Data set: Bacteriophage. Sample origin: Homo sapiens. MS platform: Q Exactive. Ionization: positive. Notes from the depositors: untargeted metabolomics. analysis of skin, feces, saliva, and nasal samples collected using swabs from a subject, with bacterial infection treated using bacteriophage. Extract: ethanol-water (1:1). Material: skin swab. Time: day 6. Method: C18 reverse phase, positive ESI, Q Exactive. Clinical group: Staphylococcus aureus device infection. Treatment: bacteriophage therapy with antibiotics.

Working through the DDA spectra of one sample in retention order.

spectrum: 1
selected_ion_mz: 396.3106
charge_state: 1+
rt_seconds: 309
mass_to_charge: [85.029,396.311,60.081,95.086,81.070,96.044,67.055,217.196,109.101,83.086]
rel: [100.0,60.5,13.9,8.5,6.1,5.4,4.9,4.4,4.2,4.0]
annotation: ["C4H5O2+","C23H42NO4+ precursor","C3H10N+","C7H11+","C6H9+","C5H6NO+","C5H7+","C16H25+","C8H13+","C6H11+"]
[M+H]+ of CAR 16:2, C23H41NO4 (rule-based lipid annotation). Double-bond position and branching are not determined.

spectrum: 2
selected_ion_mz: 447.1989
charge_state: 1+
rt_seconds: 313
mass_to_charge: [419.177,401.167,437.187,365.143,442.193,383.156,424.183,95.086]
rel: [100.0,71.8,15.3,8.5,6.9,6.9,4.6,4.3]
Unassigned.

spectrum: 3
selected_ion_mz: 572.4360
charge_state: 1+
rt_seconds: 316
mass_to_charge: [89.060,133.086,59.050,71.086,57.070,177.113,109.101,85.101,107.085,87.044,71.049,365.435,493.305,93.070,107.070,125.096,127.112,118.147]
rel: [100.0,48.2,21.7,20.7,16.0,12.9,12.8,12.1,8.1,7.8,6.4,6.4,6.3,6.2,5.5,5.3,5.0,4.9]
annotation: ["C4H9O2+","C6H13O3+","C3H7O+","C5H11+","C4H9+","C8H17O4+","C8H13+","C6H13+","C8H11+","C4H7O2+","C4H7O+",null,null,"C7H9+","C4H11O3+","C8H13O+","C8H15O+",null]
C28H62NO10+; most likely C28H58O10 as [M+NH4]+. No structure assigned.
Candidates for C28H58O10 [M+NH4]+, with the chance of each: CCCCCCCCCCOCCOCCOCCOCCOCCOCCOCCOCCOCCO (53%); CC(C)CCCCCCCOCCOCCOCCOCCOCCOCCOCCOCCOCCO (4%); none of these (43%)

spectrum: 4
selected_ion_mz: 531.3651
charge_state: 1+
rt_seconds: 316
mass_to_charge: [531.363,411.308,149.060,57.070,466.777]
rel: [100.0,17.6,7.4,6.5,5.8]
annotation: ["C30H52NaO6+ precursor","C22H44NaO5+","C9H9O2+","C4H9+",null]
The ion is C30H52NaO6+.

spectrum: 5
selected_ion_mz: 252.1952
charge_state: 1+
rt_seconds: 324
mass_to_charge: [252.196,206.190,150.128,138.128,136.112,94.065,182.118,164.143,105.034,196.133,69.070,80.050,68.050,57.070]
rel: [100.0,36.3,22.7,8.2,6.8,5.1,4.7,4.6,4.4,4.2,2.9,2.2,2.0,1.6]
annotation: ["C15H26NO2+ precursor","C14H24N+ (loss of CH2O2)","C10H16N+","C9H16N+","C9H14N+","C6H8N+","C10H16NO2+ (loss of C5H10)","C11H18N+ (loss of C4H8O2)","C7H5O+","C11H18NO2+ (loss of C4H8)","C5H9+","C5H6N+","C4H6N+","C4H9+"]
The ion is C15H26NO2+.

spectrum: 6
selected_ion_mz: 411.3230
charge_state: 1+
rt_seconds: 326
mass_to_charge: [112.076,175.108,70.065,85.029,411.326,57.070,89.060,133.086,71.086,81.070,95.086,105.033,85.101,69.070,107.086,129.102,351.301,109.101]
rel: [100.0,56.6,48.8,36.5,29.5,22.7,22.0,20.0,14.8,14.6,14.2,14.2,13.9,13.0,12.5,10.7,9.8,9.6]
annotation: ["C6H10NO+","C7H15N2O3+","C4H8N+","C4H5O2+","C23H43N2O4+ precursor","C4H9+",null,null,"C5H11+","C6H9+","C7H11+","C7H5O+","C6H13+","C5H9+","C8H11+","C6H13N2O+","C21H39N2O2+ (loss of C2H4O2)","C8H13+"]
Best formula C23H42N2O4 as [M+H]+; not identified further.

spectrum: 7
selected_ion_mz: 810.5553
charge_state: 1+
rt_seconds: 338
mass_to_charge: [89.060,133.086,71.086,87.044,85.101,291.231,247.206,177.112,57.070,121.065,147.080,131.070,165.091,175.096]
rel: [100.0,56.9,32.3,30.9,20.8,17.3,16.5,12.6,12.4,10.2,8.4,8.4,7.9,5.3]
annotation: ["C4H9O2+","C6H13O3+","C5H11+","C4H7O2+","C6H13+","C19H31O2+","C17H27O+","C8H17O4+","C4H9+","C8H9O+","C10H11O+","C6H11O3+","C10H13O2+","C8H15O4+"]
C41H80NO14+; most likely C41H76O14 as [M+NH4]+. No structure assigned. Likely class: Phenol ethers.
Candidates for C41H76O14 [M+NH4]+, with the chance of each: CCCCCCCCCc1ccc(OCCOCCOCCOCCOCCOCCOCCOCCOCCOCCOCCOCCOCCO)cc1 (46%); CCCCCCC(C)(C)c1ccc(OCCOCCOCCOCCOCCOCCOCCOCCOCCOCCOCCOCCOCCO)cc1 (7%); CCC(C)CCC(CC)c1ccc(OCCOCCOCCOCCOCCOCCOCCOCCOCCOCCOCCOCCOCCO)cc1 (5%); CCCCCC(C)(CC)c1ccc(OCCOCCOCCOCCOCCOCCOCCOCCOCCOCCOCCOCCOCCO)cc1 (4%); none of these (38%)

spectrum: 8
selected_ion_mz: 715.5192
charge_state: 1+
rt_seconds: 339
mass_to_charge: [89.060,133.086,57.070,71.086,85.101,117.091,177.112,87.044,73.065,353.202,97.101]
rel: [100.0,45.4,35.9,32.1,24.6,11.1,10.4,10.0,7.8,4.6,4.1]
annotation: ["C4H9O2+","C6H13O3+","C4H9+","C5H11+","C6H13+","C6H13O2+","C8H17O4+","C4H7O2+","C4H9O+",null,"C7H13+"]
The ion is C36H75O13+.
